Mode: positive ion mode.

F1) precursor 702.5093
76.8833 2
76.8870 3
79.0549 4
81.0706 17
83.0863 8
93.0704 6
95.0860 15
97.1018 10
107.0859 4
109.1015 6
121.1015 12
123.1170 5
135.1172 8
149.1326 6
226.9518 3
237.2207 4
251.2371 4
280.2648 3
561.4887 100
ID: phosphatidylethanolamine; PE 33:2; C38H72NO8P; [M+H]+. Sum composition; the individual chains are not resolved. Retention time: 7.7 min.
Annotated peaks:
81.0706 C6H9+
83.0863 C6H11+
93.0704 C7H9+
95.0860 C7H11+
97.1018 C7H13+
107.0859 C8H11+
109.1015 C8H13+
121.1015 C9H13+
123.1170 C9H15+
135.1172 C10H15+
149.1326 C11H17+
561.4887 C36H65O4+

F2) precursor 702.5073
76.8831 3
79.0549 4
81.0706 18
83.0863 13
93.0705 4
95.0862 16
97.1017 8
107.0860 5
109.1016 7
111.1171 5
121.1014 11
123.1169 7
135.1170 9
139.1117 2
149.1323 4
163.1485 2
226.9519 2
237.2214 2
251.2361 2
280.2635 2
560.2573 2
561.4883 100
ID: phosphatidylethanolamine; PE 33:2; C38H72NO8P; [M+H]+. Retention time: 7.7 min.
Annotated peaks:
79.0549 C6H7+
81.0706 C6H9+
83.0863 C6H11+
95.0862 C7H11+
97.1017 C7H13+
107.0860 C8H11+
109.1016 C8H13+
111.1171 C8H15+
121.1014 C9H13+
123.1169 C9H15+
135.1170 C10H15+
561.4883 C36H65O4+

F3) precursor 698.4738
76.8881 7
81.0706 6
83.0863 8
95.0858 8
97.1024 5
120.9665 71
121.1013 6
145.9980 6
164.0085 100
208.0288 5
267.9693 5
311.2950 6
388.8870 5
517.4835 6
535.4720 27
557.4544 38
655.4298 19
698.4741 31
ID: Ion C36H70NNaO8P+, likely [M+Na]+ of C36H70NO8P; structure open. Class: Glycerophospholipids. Confidence 0.95. Retention time: 7.6 min.
Annotated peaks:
81.0706 C6H9+
83.0863 C6H11+
95.0858 C7H11+
121.1013 C9H13+
145.9980 C2H6NNaO3P+
164.0085 C2H8NNaO4P+
311.2950 C20H39O2+
517.4835 C31H65O5+
557.4544 C34H62NaO4+
655.4298 C34H65NaO8P+ (C2H5N lost)
698.4741 C36H70NNaO8P+ precursor

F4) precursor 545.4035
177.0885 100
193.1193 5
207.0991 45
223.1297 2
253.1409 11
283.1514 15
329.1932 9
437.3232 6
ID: No confident match or formula. Retention time: 7.5 min.

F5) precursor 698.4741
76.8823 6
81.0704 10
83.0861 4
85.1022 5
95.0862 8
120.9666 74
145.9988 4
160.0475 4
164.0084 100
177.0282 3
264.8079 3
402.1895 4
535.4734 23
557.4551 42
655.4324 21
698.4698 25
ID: Ion C36H70NNaO8P+, likely [M+Na]+ of C36H70NO8P; structure open. Confidence 0.96. Retention time: 7.7 min.
Annotated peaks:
81.0704 C6H9+
83.0861 C6H11+
85.1022 C6H13+
95.0862 C7H11+
164.0084 C2H8NNaO4P+
535.4734 C34H63O4+
557.4551 C34H62NaO4+
655.4324 C34H65NaO8P+ (C2H5N lost)
698.4698 C36H70NNaO8P+ precursor

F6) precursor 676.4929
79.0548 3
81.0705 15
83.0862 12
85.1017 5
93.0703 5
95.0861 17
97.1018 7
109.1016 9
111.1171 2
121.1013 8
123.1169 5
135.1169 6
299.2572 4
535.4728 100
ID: [M+H]+ of PE 31:1, C36H70NO8P (rule-based lipid annotation). Only the total of carbons and double bonds is known. Retention time: 7.6 min.
Annotated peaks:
81.0705 C6H9+
83.0862 C6H11+
85.1017 C6H13+
93.0703 C7H9+
95.0861 C7H11+
97.1018 C7H13+
109.1016 C8H13+
121.1013 C9H13+
123.1169 C9H15+
135.1169 C10H15+
299.2572 C18H35O3+
535.4728 C34H63O4+

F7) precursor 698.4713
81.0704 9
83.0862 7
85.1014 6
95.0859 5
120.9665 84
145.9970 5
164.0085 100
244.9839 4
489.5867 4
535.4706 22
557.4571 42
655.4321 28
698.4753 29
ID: Ion C36H70NNaO8P+, likely [M+Na]+ of C36H70NO8P; structure open. Confidence 0.97. Retention time: 7.6 min.
Annotated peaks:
81.0704 C6H9+
83.0862 C6H11+
85.1014 C6H13+
95.0859 C7H11+
145.9970 C2H6NNaO3P+
164.0085 C2H8NNaO4P+
655.4321 C34H65NaO8P+ (C2H5N lost)
698.4753 C36H70NNaO8P+ precursor

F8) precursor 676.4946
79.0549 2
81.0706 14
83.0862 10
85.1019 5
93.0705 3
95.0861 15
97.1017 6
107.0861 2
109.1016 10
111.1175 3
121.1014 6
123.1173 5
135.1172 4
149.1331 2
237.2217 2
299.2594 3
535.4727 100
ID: Fragments are those of a phosphatidylethanolamine. Mass fits PE 31:1, C36H70NO8P, as [M+H]+. Sum composition; the individual chains are not resolved. Retention time: 7.7 min.
Annotated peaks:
81.0706 C6H9+
83.0862 C6H11+
85.1019 C6H13+
95.0861 C7H11+
97.1017 C7H13+
109.1016 C8H13+
121.1014 C9H13+
123.1173 C9H15+
135.1172 C10H15+
535.4727 C34H63O4+

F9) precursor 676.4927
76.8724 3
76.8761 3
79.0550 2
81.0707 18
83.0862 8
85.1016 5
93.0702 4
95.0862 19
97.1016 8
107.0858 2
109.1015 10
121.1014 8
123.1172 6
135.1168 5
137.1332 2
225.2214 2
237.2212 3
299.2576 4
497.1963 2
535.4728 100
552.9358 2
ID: phosphatidylethanolamine; PE 31:1; C36H70NO8P; [M+H]+. Sum composition; the individual chains are not resolved. Retention time: 7.4 min.
Annotated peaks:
81.0707 C6H9+
83.0862 C6H11+
85.1016 C6H13+
95.0862 C7H11+
97.1016 C7H13+
109.1015 C8H13+
121.1014 C9H13+
123.1172 C9H15+
135.1168 C10H15+
535.4728 C34H63O4+

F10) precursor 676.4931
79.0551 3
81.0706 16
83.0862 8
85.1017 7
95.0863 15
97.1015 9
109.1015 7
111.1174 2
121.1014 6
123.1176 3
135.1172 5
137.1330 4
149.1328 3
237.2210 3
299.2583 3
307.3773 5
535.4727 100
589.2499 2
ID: phosphatidylethanolamine; PE 31:1; C36H70NO8P; [M+H]+. Retention time: 7.3 min.
Annotated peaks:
81.0706 C6H9+
83.0862 C6H11+
85.1017 C6H13+
95.0863 C7H11+
97.1015 C7H13+
109.1015 C8H13+
121.1014 C9H13+
135.1172 C10H15+
137.1330 C10H17+
535.4727 C34H63O4+

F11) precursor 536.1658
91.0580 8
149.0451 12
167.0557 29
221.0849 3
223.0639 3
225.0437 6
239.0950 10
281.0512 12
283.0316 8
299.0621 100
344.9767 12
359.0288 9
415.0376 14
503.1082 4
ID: Not annotated. Retention time: 7.3 min.

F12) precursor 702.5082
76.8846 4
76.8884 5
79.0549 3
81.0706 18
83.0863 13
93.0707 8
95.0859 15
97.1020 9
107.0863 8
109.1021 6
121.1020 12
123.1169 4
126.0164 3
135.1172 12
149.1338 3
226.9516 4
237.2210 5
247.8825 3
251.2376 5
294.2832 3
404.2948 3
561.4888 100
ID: PE 33:2, C38H72NO8P, [M+H]+; phosphatidylethanolamine by its class-specific fragments. Retention time: 7.6 min.
Annotated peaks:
81.0706 C6H9+
83.0863 C6H11+
93.0707 C7H9+
95.0859 C7H11+
97.1020 C7H13+
107.0863 C8H11+
109.1021 C8H13+
121.1020 C9H13+
123.1169 C9H15+
135.1172 C10H15+
237.2210 C16H29O+
251.2376 C17H31O+
561.4888 C36H65O4+

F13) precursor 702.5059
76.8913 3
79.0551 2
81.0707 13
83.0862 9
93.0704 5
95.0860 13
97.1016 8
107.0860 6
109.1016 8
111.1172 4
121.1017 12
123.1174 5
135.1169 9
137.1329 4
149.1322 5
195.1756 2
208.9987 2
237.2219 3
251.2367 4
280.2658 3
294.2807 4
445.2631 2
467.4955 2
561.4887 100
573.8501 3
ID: [M+H]+ of PE 33:2, C38H72NO8P (rule-based lipid annotation). Retention time: 7.7 min.
Annotated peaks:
81.0707 C6H9+
83.0862 C6H11+
93.0704 C7H9+
95.0860 C7H11+
97.1016 C7H13+
107.0860 C8H11+
109.1016 C8H13+
121.1017 C9H13+
123.1174 C9H15+
135.1169 C10H15+
149.1322 C11H17+
561.4887 C36H65O4+

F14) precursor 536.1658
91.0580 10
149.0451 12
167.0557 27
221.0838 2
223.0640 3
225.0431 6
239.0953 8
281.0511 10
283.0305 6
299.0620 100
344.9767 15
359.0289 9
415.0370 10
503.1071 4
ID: No confident match or formula. Retention time: 7.2 min.

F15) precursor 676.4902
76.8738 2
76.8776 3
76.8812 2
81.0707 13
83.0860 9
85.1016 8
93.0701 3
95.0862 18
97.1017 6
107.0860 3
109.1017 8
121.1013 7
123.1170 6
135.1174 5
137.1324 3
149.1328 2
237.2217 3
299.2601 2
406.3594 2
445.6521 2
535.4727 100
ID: Lipid: PE 31:1 (C36H70NO8P, [M+H]+). Only the total of carbons and double bonds is known. Retention time: 7.4 min.
Annotated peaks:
81.0707 C6H9+
83.0860 C6H11+
85.1016 C6H13+
95.0862 C7H11+
97.1017 C7H13+
109.1017 C8H13+
121.1013 C9H13+
123.1170 C9H15+
135.1174 C10H15+
535.4727 C34H63O4+

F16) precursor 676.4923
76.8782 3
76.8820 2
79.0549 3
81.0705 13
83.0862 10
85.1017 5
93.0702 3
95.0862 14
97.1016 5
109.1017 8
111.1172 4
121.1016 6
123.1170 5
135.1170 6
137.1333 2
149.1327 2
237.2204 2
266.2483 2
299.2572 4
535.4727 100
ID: [M+H]+ of PE 31:1, C36H70NO8P (rule-based lipid annotation). Sum composition; the individual chains are not resolved. Retention time: 7.5 min.
Annotated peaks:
81.0705 C6H9+
83.0862 C6H11+
85.1017 C6H13+
95.0862 C7H11+
97.1016 C7H13+
109.1017 C8H13+
111.1172 C8H15+
121.1016 C9H13+
123.1170 C9H15+
135.1170 C10H15+
535.4727 C34H63O4+

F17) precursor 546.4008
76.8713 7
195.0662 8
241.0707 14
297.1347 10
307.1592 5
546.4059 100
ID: No confident match or formula. Retention time: 7.2 min.

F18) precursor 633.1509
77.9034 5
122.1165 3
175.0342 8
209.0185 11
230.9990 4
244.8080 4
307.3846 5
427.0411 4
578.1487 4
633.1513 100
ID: Unassigned. Retention time: 7.5 min.

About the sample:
Organism: Alteromonas
Instrument: Q Exactive
Run details: genotype: wild type; extract: PPL SPE, acidified to pH 2; medium: iron-free medium
Study: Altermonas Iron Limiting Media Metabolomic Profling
